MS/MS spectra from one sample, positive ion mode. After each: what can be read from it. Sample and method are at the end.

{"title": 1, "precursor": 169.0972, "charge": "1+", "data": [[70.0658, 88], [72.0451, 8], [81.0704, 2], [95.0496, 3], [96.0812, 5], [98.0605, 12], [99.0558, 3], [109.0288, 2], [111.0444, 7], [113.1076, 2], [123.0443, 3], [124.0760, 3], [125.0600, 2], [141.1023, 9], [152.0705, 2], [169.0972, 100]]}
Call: Composition C8H13N2O2+; not identified further. Class: Carboxylic acids and derivatives. Confidence 1.00. Retention 5.1 min.
Assigned peaks: 70.0658 C4H8N+ | 72.0451 C3H6NO+ | 96.0812 C6H10N+ | 98.0605 C5H8NO+ | 111.0444 C6H7O2+ | 141.1023 C7H13N2O+ | 169.0972 C8H13N2O2+ precursor

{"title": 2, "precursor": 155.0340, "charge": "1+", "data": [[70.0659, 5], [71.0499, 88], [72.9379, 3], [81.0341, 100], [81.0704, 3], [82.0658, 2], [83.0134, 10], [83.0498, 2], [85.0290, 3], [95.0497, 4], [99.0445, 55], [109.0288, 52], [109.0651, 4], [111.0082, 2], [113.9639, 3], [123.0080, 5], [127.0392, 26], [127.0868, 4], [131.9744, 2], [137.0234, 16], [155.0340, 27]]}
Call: C7H6O4, seen as [M+H]+. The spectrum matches patulin, O=C1C=C2C(=CCOC2O)O1 (MSI level 2). Class: Pyrans. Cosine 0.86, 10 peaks. Retention 5.0 min.
Assigned peaks: 71.0499 C4H7O+ | 81.0341 C5H5O+ | 83.0134 C4H3O2+ | 83.0498 C5H7O+ | 85.0290 C4H5O2+ | 99.0445 C5H7O2+ | 109.0288 C6H5O2+ | 111.0082 C5H3O3+ | 127.0392 C6H7O3+ | 137.0234 C7H5O3+ | 155.0340 C7H7O4+ precursor

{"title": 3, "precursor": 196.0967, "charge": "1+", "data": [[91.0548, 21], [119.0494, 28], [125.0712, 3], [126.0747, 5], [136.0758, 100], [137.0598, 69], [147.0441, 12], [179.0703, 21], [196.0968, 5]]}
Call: Tyrosine methyl ester, C10H13NO3, [M+H]+, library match (level 2). SMILES c1cc(O)ccc1CC(N)C(=O)OC. (Carboxylic acids and derivatives). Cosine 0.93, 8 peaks. Retention 4.3 min.
Assigned peaks: 91.0548 C7H7+ benzyl/tropylium | 119.0494 C8H7O+ | 136.0758 C8H10NO+ tyrosine immonium | 137.0598 C8H9O2+ | 147.0441 C9H7O2+ | 179.0703 C10H11O3+ | 196.0968 C10H14NO3+ precursor

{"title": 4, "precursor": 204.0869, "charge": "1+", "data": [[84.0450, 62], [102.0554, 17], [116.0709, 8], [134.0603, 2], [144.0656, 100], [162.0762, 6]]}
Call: Composition C8H14NO5+; not identified further. Confidence 1.00. Retention 4.9 min.
Assigned peaks: 84.0450 C4H6NO+ | 102.0554 C4H8NO2+ | 116.0709 C5H10NO2+ | 144.0656 C6H10NO3+ | 162.0762 C6H12NO4+

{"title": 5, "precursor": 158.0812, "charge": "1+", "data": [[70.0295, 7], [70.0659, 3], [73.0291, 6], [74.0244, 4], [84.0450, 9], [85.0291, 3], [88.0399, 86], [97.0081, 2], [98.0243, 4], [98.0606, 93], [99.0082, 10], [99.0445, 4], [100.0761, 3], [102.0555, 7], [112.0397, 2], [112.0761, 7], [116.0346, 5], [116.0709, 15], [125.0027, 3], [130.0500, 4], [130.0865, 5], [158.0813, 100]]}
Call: Composition C7H12NO3+; not identified further. Confidence 1.00. Retention 3.3 min.
Assigned peaks: 70.0295 C3H4NO+ | 73.0291 C3H5O2+ | 74.0244 C2H4NO2+ | 84.0450 C4H6NO+ | 88.0399 C3H6NO2+ | 98.0243 C4H4NO2+ | 98.0606 C5H8NO+ | 99.0082 C4H3O3+ | 99.0445 C5H7O2+ | 102.0555 C4H8NO2+ | 112.0761 C6H10NO+ | 116.0346 C4H6NO3+ | 116.0709 C5H10NO2+ | 130.0865 C6H12NO2+ | 158.0813 C7H12NO3+ precursor

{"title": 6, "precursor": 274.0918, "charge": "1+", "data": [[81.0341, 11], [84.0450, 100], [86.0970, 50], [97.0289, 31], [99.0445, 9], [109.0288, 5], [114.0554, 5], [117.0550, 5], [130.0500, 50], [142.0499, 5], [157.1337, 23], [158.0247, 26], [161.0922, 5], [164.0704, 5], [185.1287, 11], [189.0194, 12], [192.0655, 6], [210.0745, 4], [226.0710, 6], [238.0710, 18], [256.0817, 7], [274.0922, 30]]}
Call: Composition C11H16NO7+; not identified further. Confidence 0.98. Retention 3.7 min.
Assigned peaks: 81.0341 C5H5O+ | 84.0450 C4H6NO+ | 86.0970 C5H12N+ | 97.0289 C5H5O2+ | 99.0445 C5H7O2+ | 109.0288 C6H5O2+ | 114.0554 C5H8NO2+ | 117.0550 C5H9O3+ | 130.0500 C5H8NO3+ | 142.0499 C6H8NO3+ | 164.0704 C9H10NO2+ | 192.0655 C10H10NO3+ | 226.0710 C10H12NO5+ | 238.0710 C11H12NO5+ | 256.0817 C11H14NO6+ | 274.0922 C11H16NO7+ precursor

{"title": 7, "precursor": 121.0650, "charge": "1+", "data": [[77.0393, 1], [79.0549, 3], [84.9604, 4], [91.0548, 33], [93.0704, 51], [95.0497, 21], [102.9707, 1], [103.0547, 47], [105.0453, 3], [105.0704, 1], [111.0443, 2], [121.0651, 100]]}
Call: Composition C8H9O+; not identified further. Confidence 1.00. Retention 5.3 min.
Assigned peaks: 79.0549 C6H7+ | 91.0548 C7H7+ | 93.0704 C7H9+ | 95.0497 C6H7O+ | 103.0547 C8H7+ | 121.0651 C8H9O+ precursor

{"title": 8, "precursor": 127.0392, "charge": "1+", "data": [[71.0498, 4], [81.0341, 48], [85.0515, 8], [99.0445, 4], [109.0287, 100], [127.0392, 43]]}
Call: Composition C6H7O3+; not identified further. Confidence 1.00. Retention 5.1 min.
Assigned peaks: 81.0341 C5H5O+ | 99.0445 C5H7O2+ | 109.0287 C6H5O2+ | 127.0392 C6H7O3+ precursor

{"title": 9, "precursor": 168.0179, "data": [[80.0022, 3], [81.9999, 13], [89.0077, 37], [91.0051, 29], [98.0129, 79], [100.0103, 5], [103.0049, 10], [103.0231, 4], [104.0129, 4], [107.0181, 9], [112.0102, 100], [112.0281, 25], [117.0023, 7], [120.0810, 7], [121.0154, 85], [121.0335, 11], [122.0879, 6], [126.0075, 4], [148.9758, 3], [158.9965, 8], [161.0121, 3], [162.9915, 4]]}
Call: Not annotated. Retention 3.6 min.

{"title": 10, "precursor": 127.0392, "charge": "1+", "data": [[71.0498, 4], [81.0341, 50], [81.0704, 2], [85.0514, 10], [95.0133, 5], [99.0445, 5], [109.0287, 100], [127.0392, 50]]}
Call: Composition C6H7O3+; not identified further. Confidence 1.00. Retention 4.7 min.
Assigned peaks: 81.0341 C5H5O+ | 95.0133 C5H3O2+ | 99.0445 C5H7O2+ | 109.0287 C6H5O2+ | 127.0392 C6H7O3+ precursor

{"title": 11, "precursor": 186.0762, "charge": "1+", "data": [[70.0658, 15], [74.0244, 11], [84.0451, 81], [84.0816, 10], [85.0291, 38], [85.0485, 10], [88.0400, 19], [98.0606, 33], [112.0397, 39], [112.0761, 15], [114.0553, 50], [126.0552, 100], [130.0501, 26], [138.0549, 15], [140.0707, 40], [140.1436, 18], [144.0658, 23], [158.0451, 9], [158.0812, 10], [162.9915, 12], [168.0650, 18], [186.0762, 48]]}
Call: Composition C8H12NO4+; not identified further. Confidence 1.00. Retention 4.7 min.
Assigned peaks: 70.0658 C4H8N+ | 74.0244 C2H4NO2+ | 84.0451 C4H6NO+ | 84.0816 C5H10N+ | 85.0291 C4H5O2+ | 88.0400 C3H6NO2+ | 98.0606 C5H8NO+ | 112.0397 C5H6NO2+ | 112.0761 C6H10NO+ | 114.0553 C5H8NO2+ | 126.0552 C6H8NO2+ | 130.0501 C5H8NO3+ | 138.0549 C7H8NO2+ | 140.0707 C7H10NO2+ | 144.0658 C6H10NO3+ | 158.0451 C6H8NO4+ | 158.0812 C7H12NO3+ | 168.0650 C8H10NO3+ | 186.0762 C8H12NO4+ precursor

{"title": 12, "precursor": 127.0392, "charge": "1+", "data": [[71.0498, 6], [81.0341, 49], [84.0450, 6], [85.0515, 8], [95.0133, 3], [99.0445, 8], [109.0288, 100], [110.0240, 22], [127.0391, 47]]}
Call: Composition C6H7O3+; not identified further. Confidence 1.00. Retention 3.9 min.
Assigned peaks: 71.0498 C4H7O+ | 81.0341 C5H5O+ | 99.0445 C5H7O2+ | 109.0288 C6H5O2+ | 127.0391 C6H7O3+ precursor

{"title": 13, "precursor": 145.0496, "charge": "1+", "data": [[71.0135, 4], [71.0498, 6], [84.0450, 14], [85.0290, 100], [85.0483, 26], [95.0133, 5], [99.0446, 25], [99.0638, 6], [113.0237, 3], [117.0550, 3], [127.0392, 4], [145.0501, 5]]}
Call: Composition C6H9O4+; not identified further. Confidence 1.00. Retention 4.9 min.
Assigned peaks: 71.0498 C4H7O+ | 85.0290 C4H5O2+ | 95.0133 C5H3O2+ | 99.0446 C5H7O2+ | 145.0501 C6H9O4+ precursor

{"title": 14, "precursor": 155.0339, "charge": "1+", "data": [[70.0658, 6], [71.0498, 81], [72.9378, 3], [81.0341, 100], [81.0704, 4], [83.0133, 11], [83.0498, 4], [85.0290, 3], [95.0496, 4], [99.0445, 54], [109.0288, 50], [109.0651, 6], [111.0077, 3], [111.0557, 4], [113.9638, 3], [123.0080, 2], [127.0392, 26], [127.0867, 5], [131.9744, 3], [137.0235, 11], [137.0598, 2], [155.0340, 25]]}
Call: Level 2: patulin | C7H6O4 | [M+H]+ | O=C1C=C2C(=CCOC2O)O1. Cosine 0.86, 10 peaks. Retention 4.5 min.
Assigned peaks: 71.0498 C4H7O+ | 81.0341 C5H5O+ | 83.0133 C4H3O2+ | 83.0498 C5H7O+ | 85.0290 C4H5O2+ | 99.0445 C5H7O2+ | 109.0288 C6H5O2+ | 111.0077 C5H3O3+ | 127.0392 C6H7O3+ | 137.0235 C7H5O3+ | 155.0340 C7H7O4+ precursor

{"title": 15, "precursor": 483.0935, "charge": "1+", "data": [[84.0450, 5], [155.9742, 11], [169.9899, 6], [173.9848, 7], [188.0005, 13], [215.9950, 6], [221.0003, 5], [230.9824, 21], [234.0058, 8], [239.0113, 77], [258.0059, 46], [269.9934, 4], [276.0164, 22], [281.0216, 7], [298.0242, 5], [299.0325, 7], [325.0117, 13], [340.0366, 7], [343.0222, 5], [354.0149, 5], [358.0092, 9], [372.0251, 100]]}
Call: Not annotated. Retention 4.2 min.

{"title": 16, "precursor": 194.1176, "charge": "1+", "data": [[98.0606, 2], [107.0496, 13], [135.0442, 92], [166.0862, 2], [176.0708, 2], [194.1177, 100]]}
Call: Composition C11H16NO2+; not identified further. Confidence 1.00. Retention 5.0 min.
Assigned peaks: 107.0496 C7H7O+ | 135.0442 C8H7O2+ | 194.1177 C11H16NO2+ precursor

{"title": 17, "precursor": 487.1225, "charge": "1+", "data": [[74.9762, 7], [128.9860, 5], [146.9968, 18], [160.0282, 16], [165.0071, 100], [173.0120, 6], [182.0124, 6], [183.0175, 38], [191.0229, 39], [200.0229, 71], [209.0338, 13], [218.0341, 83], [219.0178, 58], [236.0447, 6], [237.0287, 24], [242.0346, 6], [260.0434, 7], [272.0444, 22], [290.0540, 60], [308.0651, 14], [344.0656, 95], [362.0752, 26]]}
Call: No confident match or formula. Retention 4.4 min.

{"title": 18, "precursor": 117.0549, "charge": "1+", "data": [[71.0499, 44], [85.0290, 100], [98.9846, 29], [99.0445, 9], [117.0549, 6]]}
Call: Composition C5H9O3+; not identified further. Confidence 0.99. Retention 3.8 min.
Assigned peaks: 71.0499 C4H7O+ | 85.0290 C4H5O2+ | 99.0445 C5H7O2+ | 117.0549 C5H9O3+ precursor

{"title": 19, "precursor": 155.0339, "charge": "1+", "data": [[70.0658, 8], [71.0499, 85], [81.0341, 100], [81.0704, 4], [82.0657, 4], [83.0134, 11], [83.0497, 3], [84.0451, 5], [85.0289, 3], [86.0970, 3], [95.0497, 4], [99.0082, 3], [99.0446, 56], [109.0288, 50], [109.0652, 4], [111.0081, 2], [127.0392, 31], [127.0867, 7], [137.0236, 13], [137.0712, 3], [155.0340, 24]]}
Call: [M+H]+ of patulin (C7H6O4); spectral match. O=C1C=C2C(=CCOC2O)O1 A positional isomer or stereoisomer could give the same spectrum. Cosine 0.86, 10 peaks. Retention 4.1 min.
Assigned peaks: 71.0499 C4H7O+ | 81.0341 C5H5O+ | 83.0134 C4H3O2+ | 83.0497 C5H7O+ | 85.0289 C4H5O2+ | 99.0446 C5H7O2+ | 109.0288 C6H5O2+ | 111.0081 C5H3O3+ | 127.0392 C6H7O3+ | 137.0236 C7H5O3+ | 155.0340 C7H7O4+ precursor

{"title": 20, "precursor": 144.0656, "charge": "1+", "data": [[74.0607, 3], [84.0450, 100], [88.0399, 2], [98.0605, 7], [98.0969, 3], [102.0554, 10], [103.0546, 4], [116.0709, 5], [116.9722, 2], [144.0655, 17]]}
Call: Composition C6H10NO3+; not identified further. Confidence 0.99. Retention 3.7 min.
Assigned peaks: 84.0450 C4H6NO+ | 98.0605 C5H8NO+ | 102.0554 C4H8NO2+ | 116.0709 C5H10NO2+ | 144.0655 C6H10NO3+ precursor

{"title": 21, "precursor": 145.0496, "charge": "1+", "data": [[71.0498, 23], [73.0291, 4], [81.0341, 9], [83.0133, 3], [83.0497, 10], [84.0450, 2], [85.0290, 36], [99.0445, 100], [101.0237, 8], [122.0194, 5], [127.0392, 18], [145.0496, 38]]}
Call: Composition C6H9O4+; not identified further. Confidence 1.00. Retention 3.7 min.
Assigned peaks: 71.0498 C4H7O+ | 81.0341 C5H5O+ | 83.0497 C5H7O+ | 85.0290 C4H5O2+ | 99.0445 C5H7O2+ | 101.0237 C4H5O3+ | 127.0392 C6H7O3+ | 145.0496 C6H9O4+ precursor

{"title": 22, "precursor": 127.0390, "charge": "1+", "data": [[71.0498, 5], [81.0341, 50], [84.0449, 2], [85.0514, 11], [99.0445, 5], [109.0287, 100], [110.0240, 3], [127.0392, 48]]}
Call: Composition C6H7O3+; not identified further. Confidence 1.00. Retention 4.3 min.
Assigned peaks: 71.0498 C4H7O+ | 81.0341 C5H5O+ | 99.0445 C5H7O2+ | 109.0287 C6H5O2+ | 127.0392 C6H7O3+ precursor

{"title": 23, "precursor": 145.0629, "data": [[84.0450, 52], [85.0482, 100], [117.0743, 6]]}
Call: Unknown. Retention 4.1 min.

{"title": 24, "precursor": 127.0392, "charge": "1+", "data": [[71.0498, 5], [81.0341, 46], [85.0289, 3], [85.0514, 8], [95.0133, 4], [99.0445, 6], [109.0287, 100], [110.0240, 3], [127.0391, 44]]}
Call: Composition C6H7O3+; not identified further. Confidence 1.00. Retention 3.5 min.
Assigned peaks: 71.0498 C4H7O+ | 81.0341 C5H5O+ | 99.0445 C5H7O2+ | 109.0287 C6H5O2+ | 127.0391 C6H7O3+ precursor

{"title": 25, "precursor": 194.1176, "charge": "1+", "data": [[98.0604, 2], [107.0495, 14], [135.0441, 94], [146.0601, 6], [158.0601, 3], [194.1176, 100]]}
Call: Composition C11H16NO2+; not identified further. Confidence 1.00. Retention 4.4 min.
Assigned peaks: 107.0495 C7H7O+ | 135.0441 C8H7O2+ | 146.0601 C9H8NO+ | 194.1176 C11H16NO2+ precursor

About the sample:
Source given for the study: Streptomyces
Mass spectrometer: Q Exactive
Study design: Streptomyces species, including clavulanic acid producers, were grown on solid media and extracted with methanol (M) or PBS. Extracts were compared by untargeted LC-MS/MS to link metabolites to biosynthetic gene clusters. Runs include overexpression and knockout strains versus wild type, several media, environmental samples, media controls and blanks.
Run details: genotype: wild type; extract: methanol
Project: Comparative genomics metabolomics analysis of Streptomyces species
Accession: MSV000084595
